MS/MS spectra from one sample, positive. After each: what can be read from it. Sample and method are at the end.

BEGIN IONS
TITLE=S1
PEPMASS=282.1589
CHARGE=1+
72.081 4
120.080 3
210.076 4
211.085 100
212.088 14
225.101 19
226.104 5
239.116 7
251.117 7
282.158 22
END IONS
Neutral formula C17H19N3O ([M+H]+); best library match 8-Hydroxy Mirtazapine, SMILES CN1CCN2c3ncc(O)cc3Cc3ccccc3C2C1. Elutes at 159 s.
Peaks: m/z 211.085 C13H11N2O+ loss of C4H9N; m/z 225.101 C14H13N2O+ loss of C3H7N; m/z 239.116 C15H15N2O+ loss of C2H5N; m/z 251.117 C16H15N2O+ loss of CH5N; m/z 282.158 C17H20N3O+ precursor

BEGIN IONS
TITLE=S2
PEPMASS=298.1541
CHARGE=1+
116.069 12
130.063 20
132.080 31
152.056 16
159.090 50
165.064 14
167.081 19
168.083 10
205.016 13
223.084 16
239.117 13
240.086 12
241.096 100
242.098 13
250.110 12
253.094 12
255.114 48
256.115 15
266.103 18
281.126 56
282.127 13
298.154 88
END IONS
Likely formula C17H19N3O2 ([M+H]+, ion C17H20N3O2+). Confidence 0.82. Elutes at 164 s.
Peaks: m/z 116.069 C5H10NO2+ loss of C12H10N2; m/z 130.063 C9H8N+ loss of C8H12N2O2; m/z 132.080 C9H10N+ loss of C8H10N2O2; m/z 159.090 C10H11N2+ loss of C7H9NO2; m/z 165.064 C8H9N2O2+ loss of C9H11N; m/z 167.081 C8H11N2O2+ loss of C9H9N; m/z 223.084 C14H11N2O+ loss of C3H9NO; m/z 239.117 C15H15N2O+ loss of C2H5NO; m/z 241.096 C14H13N2O2+ loss of C3H7N; m/z 253.094 C15H13N2O2+ loss of C2H7N; m/z 281.126 C17H17N2O2+ loss of NH3; m/z 298.154 C17H20N3O2+ precursor

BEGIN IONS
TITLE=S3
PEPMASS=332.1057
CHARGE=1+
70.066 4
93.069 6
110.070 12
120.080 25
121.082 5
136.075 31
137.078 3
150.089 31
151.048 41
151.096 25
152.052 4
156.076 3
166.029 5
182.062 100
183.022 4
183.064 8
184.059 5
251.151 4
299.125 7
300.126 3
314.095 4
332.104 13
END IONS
Likely formula C16H17N3O3S ([M+H]+, ion C16H18N3O3S+). Likely class: Benzimidazoles. Confidence 0.97. Elutes at 165 s.
Peaks: m/z 93.069 C7H9+; m/z 110.070 C5H8N3+; m/z 120.080 C8H10N+; m/z 136.075 C8H10NO+ loss of C8H8N2O2S; m/z 150.089 C9H12NO+ loss of C7H6N2O2S; m/z 151.048 C7H7N2O2+ loss of C9H11NOS; m/z 182.062 C9H12NOS+ loss of C7H6N2O2; m/z 332.104 C16H18N3O3S+ precursor

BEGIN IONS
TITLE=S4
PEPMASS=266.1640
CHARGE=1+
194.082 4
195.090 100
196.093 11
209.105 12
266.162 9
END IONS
Mirtazapine, C17H19N3, [M+H]+, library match (level 2). SMILES CN1CCN2c3ncccc3Cc3ccccc3C2C1. Class: Organoheterocyclic compounds / Piperazinoazepines. Elutes at 172 s.
Peaks: m/z 195.090 C13H11N2+ loss of C4H9N; m/z 209.105 C14H13N2+ loss of C3H7N; m/z 266.162 C17H20N3+ precursor

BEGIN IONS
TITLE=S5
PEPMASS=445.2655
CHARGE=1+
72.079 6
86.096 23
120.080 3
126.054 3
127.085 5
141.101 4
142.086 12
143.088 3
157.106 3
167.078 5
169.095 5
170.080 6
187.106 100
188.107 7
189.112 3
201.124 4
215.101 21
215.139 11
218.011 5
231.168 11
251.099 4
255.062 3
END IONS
Likely formula C20H36N4O7 ([M+H]+, ion C20H37N4O7+). Likely class: Polypeptides. Confidence 0.97. Elutes at 179 s.
Structure candidates for C20H36N4O7 [M+H]+, most likely first: CC(C)CC(NC(=O)C(NC(=O)C(N)CC(=O)O)C(C)C)C(=O)NC(C(=O)O)C(C)C (in silico) (0.16); CCC(C)C(NC(=O)C(NC(=O)C(N)CC(=O)O)C(C)C)C(=O)NC(C(=O)O)C(C)C (in silico) (0.05); none of these (0.79)
Peaks: m/z 72.079 C4H10N+; m/z 86.096 C5H12N+; m/z 127.085 C6H11N2O+; m/z 142.086 C7H12NO2+; m/z 169.095 C8H13N2O2+; m/z 170.080 C8H12NO3+; m/z 187.106 C8H15N2O3+; m/z 215.101 C9H15N2O4+; m/z 231.168 C11H23N2O3+

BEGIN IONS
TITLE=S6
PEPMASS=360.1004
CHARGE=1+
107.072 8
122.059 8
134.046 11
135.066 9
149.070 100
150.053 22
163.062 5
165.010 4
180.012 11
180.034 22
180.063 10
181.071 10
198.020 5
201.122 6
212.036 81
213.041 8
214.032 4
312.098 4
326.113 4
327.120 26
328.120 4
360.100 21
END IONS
Omeprazole sulfide 5-carboxylic acid, C17H17N3O4S, [M+H]+, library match (level 2). SMILES COc1ccc2[nH]c(SCc3ncc(C(=O)O)c(OC)c3C)nc2c1. Elutes at 184 s.
Peaks: m/z 122.059 C7H8NO+; m/z 149.070 C8H9N2O+ (piece *c1nc2cc(OC)ccc2[nH]1); m/z 150.053 C8H8NO2+; m/z 165.010 C7H5N2OS+ loss of C10H13NO3; m/z 180.063 C9H10NO3+ (piece *Cc1ncc(C(=O)O)c(OC)c1C); m/z 212.036 C9H10NO3S+ (piece *SCc1ncc(C(=O)O)c(OC)c1C); m/z 360.100 C17H18N3O4S+ precursor

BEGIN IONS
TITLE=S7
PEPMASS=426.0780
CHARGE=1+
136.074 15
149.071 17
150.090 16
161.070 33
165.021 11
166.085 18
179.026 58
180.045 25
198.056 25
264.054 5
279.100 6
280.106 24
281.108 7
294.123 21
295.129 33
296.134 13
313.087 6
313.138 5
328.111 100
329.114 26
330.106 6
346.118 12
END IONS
Likely formula C17H19N3O6S2 ([M+H]+, ion C17H20N3O6S2+). Likely class: Benzimidazoles. Confidence 0.93. Elutes at 192 s.
Peaks: m/z 136.074 C8H10NO+; m/z 150.090 C9H12NO+; m/z 161.070 C9H9N2O+; m/z 165.021 C5H9O4S+; m/z 166.085 C9H12NO2+; m/z 179.026 C8H7N2OS+; m/z 180.045 C9H10NOS+; m/z 198.056 C9H12NO2S+; m/z 280.106 C16H14N3O2+ loss of CH6O4S2; m/z 294.123 C14H20N3O2S+ loss of C3O4S; m/z 328.111 C17H18N3O2S+ loss of H2O4S; m/z 346.118 C17H20N3O3S+ loss of SO3

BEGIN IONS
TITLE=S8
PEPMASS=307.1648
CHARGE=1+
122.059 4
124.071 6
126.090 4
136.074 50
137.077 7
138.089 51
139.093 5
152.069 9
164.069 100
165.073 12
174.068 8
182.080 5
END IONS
The ion is C16H23N2O4+. Confidence 0.99. Elutes at 202 s.
Peaks: m/z 122.059 C7H8NO+ loss of C9H15NO3; m/z 136.074 C8H10NO+ loss of C8H13NO3; m/z 138.089 C8H12NO+ loss of C8H11NO3; m/z 152.069 C8H10NO2+ loss of C8H13NO2; m/z 164.069 C9H10NO2+ loss of C7H13NO2; m/z 182.080 C9H12NO3+ loss of C7H11NO

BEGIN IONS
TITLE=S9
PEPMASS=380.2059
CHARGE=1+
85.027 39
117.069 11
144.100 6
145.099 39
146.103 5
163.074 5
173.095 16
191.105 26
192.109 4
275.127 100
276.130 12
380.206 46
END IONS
The ion is C20H30NO6+. Likely class: Fatty Acyls. Confidence 1.00. Elutes at 208 s.
Peaks: m/z 85.027 C4H5O2+; m/z 117.069 C9H9+; m/z 144.100 C7H14NO2+; m/z 145.099 C11H13+; m/z 163.074 C10H11O2+; m/z 173.095 C12H13O+; m/z 191.105 C12H15O2+ loss of C8H15NO4; m/z 275.127 C16H19O4+ loss of C4H11NO2; m/z 380.206 C20H30NO6+ precursor

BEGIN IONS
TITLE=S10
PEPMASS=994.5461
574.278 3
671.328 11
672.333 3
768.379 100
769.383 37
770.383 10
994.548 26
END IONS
Unknown. Elutes at 209 s.

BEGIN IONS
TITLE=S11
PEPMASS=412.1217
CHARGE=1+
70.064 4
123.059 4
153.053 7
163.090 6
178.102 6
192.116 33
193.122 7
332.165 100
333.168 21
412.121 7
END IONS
Likely formula C19H22FNO6S ([M+H]+, ion C19H23FNO6S+). Likely class: Carboxylic acids and derivatives. Confidence 0.99. Elutes at 210 s.
Structure candidates for C19H22FNO6S [M+H]+, most likely first: COc1cc(OCC2CNCCC2c2ccc(F)cc2)ccc1OS(=O)(=O)O (0.21); COc1ccc(OCC2CNCCC2c2ccc(F)cc2)cc1OS(=O)(=O)O (in silico) (0.04); COc1cc(OS(=O)(=O)O)ccc1OCC1CNCCC1c1ccc(F)cc1 (in silico) (0.03); none of these (0.72)
Peaks: m/z 70.064 C4H8N+; m/z 123.059 C8H8F+; m/z 163.090 C11H12F+; m/z 178.102 C11H13FN+; m/z 192.116 C12H15FN+; m/z 332.165 C19H23FNO3+ loss of SO3; m/z 412.121 C19H23FNO6S+ precursor

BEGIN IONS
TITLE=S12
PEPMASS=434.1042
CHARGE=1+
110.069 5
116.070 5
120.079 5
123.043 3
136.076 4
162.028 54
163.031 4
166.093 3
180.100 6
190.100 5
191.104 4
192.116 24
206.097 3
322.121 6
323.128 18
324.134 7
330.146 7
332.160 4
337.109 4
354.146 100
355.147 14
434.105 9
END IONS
Likely formula C19H22FNO6S ([M+Na]+, ion C19H22FNNaO6S+). Likely class: Carboxylic acids and derivatives. Another ion of the same compound would help confirm this. Confidence 0.92. Elutes at 211 s.
Peaks: m/z 116.070 C5H10NO2+; m/z 136.076 C5H11FNO2+; m/z 192.116 C12H15FN+; m/z 354.146 C19H22FNNaO3+ loss of SO3; m/z 434.105 C19H22FNNaO6S+ precursor

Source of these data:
Sample origin: Homo sapiens
Acquired on: maXis
Preparation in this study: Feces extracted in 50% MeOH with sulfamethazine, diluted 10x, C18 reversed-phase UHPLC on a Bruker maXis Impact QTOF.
Sample: clinical group: HIV infection with opioid and methamphetamine addiction; extract: 50% methanol; material: feces; method: C18 RP-UHPLC, Bruker maXis Impact; treatment: no buffer
Study: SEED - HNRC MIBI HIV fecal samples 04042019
Tags: CMI, SEED, HIV, fecal, Human
MassIVE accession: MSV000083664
